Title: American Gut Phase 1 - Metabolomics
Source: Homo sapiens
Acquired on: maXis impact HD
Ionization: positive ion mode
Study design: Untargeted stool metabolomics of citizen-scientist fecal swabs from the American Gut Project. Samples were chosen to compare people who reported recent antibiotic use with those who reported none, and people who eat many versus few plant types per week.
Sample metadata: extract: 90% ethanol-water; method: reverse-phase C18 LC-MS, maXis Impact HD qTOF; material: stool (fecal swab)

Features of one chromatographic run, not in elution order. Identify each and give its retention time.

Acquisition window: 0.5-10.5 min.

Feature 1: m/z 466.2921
strong (>30%): 325.272 [C20H37O3+] 466.294 [precursor]
medium (5-30%): 133.086 [C6H13O3+] 157.088 216.064 294.278 [C19H36NO+] 326.279 398.115 405.244 417.143 441.162 448.282 [C22H43NO6P+ (H2O lost)] 464.358
weak (<5%): 79.057 97.064 123.109 130.128 155.015 325.192 349.192 397.122 399.130 437.136 440.144 455.445 458.173 459.160 460.153
Lipid: LPE 17:1 (C22H44NO7P, [M+H]+). The chain is known only by its carbons and double bonds. tR 5.7 min.

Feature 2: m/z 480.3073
strong (>30%): 339.289 [C21H39O3+] 340.289 480.310 [precursor]
medium (5-30%): 89.057 103.038 [C4H7O3+] 141.160 147.063 216.064 308.295 [C20H38NO+] 419.258 462.296 [C23H45NO6P+ (H2O lost)] 463.301
weak (<5%): 85.100 [C6H13+] 87.043 133.087 [C6H13O3+] 189.037 198.048 219.120 225.196 229.211 235.116 247.241 309.294 418.124 436.153 437.263 449.167 474.183
LPE 18:1, C23H46NO7P, [M+H]+; lysophosphatidylethanolamine by its class-specific fragments. tR 5.9 min.

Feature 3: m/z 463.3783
strong (>30%): 165.091 [C10H13O2+] 427.357 [C29H47O2+ (2 H2O lost)]
medium (5-30%): 81.066 83.086 [C6H11+] 93.069 [C7H9+] 107.086 135.081 [C9H11O+] 163.109 165.053 187.146 191.106 [C12H15O2+] 193.192 198.095 203.140 205.118 213.113 [C11H17O4+] 225.038 233.162 241.155 257.243 291.215 300.067 301.214 314.340 358.273 418.123 428.356 445.378
Ion formula C29H51O4+; adduct and structure open. Confidence 0.96. tR 7.4 min.
Candidates for C29H50O4 [M+H]+, with the chance of each: CC(C)C(C)C(C)CC(C)(O)C1=CCC2C3CC(O)C4(O)CC(O)CCC4(C)C3CCC12C (6%) | CC1=C(C)C(=O)C(CCC(C)(O)CCCC(C)CCCC(C)CCCC(C)CO)=C(C)C1=O (6%) | other (88%)

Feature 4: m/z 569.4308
strong (>30%): 444.348 [C28H46NO3+] 569.433 [precursor]
medium (5-30%): 126.091 [C7H12NO+] 426.333 427.334 [C32H43+] 445.345 [C32H45O+] 446.351 551.422 [C35H55N2O3+ (H2O lost)]
weak (<5%): 124.119 131.078 155.098 163.128 168.104 175.145 195.146 207.134 214.147 242.279 333.285 359.332 372.240 449.255 475.313 523.541 533.407 539.223 543.992 552.433
The ion is best explained as C35H57N2O4+. tR 6.8 min.

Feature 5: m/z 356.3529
strong (>30%): 338.339 [C22H44NO+ (H2O lost)]
medium (5-30%): 83.085 [C6H11+] 97.064 97.099 100.074 109.099 114.086 139.109 282.280 [C18H36NO+ (C4H10O lost)] 303.303 [C22H39+ (2 H2O + NH3 lost)] 321.314 [C22H41O+ (H2O + NH3 lost)] 331.297 332.302 339.341
weak (<5%): 76.025 111.077 135.115 161.078 167.135 191.181 195.214 201.069 222.038 249.221 308.910 322.321 336.339 354.317
Ion formula C22H46NO2+; adduct and structure open. Confidence 0.99. tR 7.1 min.

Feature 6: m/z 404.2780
strong (>30%): 404.278 [precursor]
medium (5-30%): 322.252 [C23H32N+ (CH6O4 lost)] 350.249 [C24H32NO+ (3 H2O lost)] 368.257 [C24H34NO2+ (2 H2O lost)] 386.270 [C24H36NO3+ (H2O lost)] 388.287
weak (<5%): 145.098 147.081 [C10H11O+] 159.116 [C12H15+] 161.133 183.117 [C14H15+] 185.097 [C13H13O+] 185.134 209.128 214.159 [C15H20N+] 256.206 [C18H26N+] 302.153 323.246 [C19H33NO3+•] 351.253 352.256 356.260 358.275 [C23H36NO2+ (CH2O2 lost)] 366.240 367.229 369.261 370.266 387.266 402.266
Ion formula C24H38NO4+; adduct and structure open. Confidence 0.98. tR 4.9 min.

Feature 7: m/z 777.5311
strong (>30%): 325.252 [C23H33O+] 371.256 [C24H35O3+] 372.261 389.267 [C24H37O4+]
medium (5-30%): 145.101 [C11H13+] 147.116 [C11H15+] 173.131 185.128 213.162 [C16H21+] 307.259 308.245 326.256 353.247 [C24H33O2+] 354.256 390.273 391.283 [C24H39O4+] 427.219 428.236 443.193 445.217 659.426 [C42H59O6+] 739.406 757.409
weak (<5%): 133.100 177.101 327.249 373.265 442.200
Ion formula C48H73O8+; adduct and structure open. Confidence 1.00. tR 5.2 min.

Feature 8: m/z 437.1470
strong (>30%): 180.081 [C13H10N+] 207.091 [C14H11N2+] 235.098
medium (5-30%): 129.048 137.831 142.025 153.069 [C12H9+] 178.076 179.081 190.063 [C8H13ClNO2+] 191.062 192.071 [C12H13Cl+•] 201.017 203.063 [C13H12Cl+] 205.076 [C14H9N2+] 206.081 206.916 208.091 235.165 236.101 264.111 289.132 302.684 312.138 413.023 418.275 435.236 437.153 [precursor]
Formula C22H21ClN6O2, ion [M+H]+. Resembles Losartan carboxylic acid (CCCCc1nc(Cl)c(C(=O)O)n1Cc1ccc(-c2ccccc2-c2nn[nH]n2)cc1) but not peak for peak; possibly an isomer. tR 4.6 min.

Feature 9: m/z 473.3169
strong (>30%): 249.066 [C13H14O3P+] 305.130 [C17H22O3P+] 361.193 [C21H30O3P+] 417.255 [C25H38O3P+ (C4H8 lost)] 473.318 [precursor]
medium (5-30%): 306.133 362.196 418.255 471.328
weak (<5%): 173.042 250.075 307.138 363.196 419.254
C29H46O3P+; most likely C29H45O3P as [M+H]+. No structure assigned. Confidence 0.92. tR 8.4 min.
Candidates for C29H45O3P [M+H]+, with the chance of each: CC(C)(C)c1ccc(OP(C)(=O)Oc2ccc(C(C)(C)C)cc2C(C)(C)C)c(C(C)(C)C)c1 (25%) | bis(2,4-ditert-butylphenyl) methyl phosphite, COP(Oc1ccc(C(C)(C)C)cc1C(C)(C)C)Oc1ccc(C(C)(C)C)cc1C(C)(C)C (14%) | Cc1cc(C(C)(C)C)c(OP(O)Oc2ccc(C(C)(C)C)cc2C(C)(C)C)c(C(C)(C)C)c1 (11%) | other (50%)

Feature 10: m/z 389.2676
strong (>30%): 325.251 [C23H33O+ (CH2O2 + H2O lost)] 371.257 [C24H35O3+ (H2O lost)]
medium (5-30%): 145.099 147.115 307.241 [C23H31+ (CH6O4 lost)] 326.256 335.236 [C24H31O+ (3 H2O lost)] 353.246 [C24H33O2+ (2 H2O lost)] 372.260 389.269 [precursor]
weak (<5%): 119.085 133.100 159.116 161.131 165.124 199.147 [C15H19+] 211.147 213.162 231.173 243.135 354.250 373.261
Ion formula C24H37O4+; adduct and structure open. Confidence 1.00. tR 5.2 min.

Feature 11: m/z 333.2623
strong (>30%): 279.231 [C18H31O2+ (3 H2O lost)]
medium (5-30%): 79.052 81.067 95.086 [C7H11+] 109.099 113.094 121.099 123.116 [C9H15+] 127.111 [C8H15O+] 133.103 135.114 137.093 139.111 [C9H15O+] 149.132 [C11H17+] 153.127 [C10H17O+] 169.123 [C10H17O2+] 183.136 187.132 [C10H19O3+] 199.130 203.126 [C10H19O4+] 261.221 [C18H29O+ (H8O4 lost)] 280.238 297.241 [C18H33O3+ (2 H2O lost)]
weak (<5%): 99.080 [C6H11O+] 107.083 125.093 175.142 243.206
C18H37O5+; most likely C18H36O5 as [M+H]+. No structure assigned. Class: Fatty Acyls. Confidence 0.96. tR 4.8 min.
Candidates for C18H36O5 [M+H]+, with the chance of each: 10,11,12-trihydroxyoctadecanoic acid, CCCCCCC(O)C(O)C(O)CCCCCCCCC(=O)O (9%) | 9,11,12-trihydroxyoctadecanoic acid, CCCCCCC(O)C(O)CC(O)CCCCCCCC(=O)O (4%) | 9,10,12-trihydroxyoctadecanoic acid, CCCCCCC(O)CC(O)C(O)CCCCCCCC(=O)O (4%) | Isophloionolic acid, O=C(O)CCCCCCCC(O)C(O)CCCCCCCCO (3%) | other (80%)
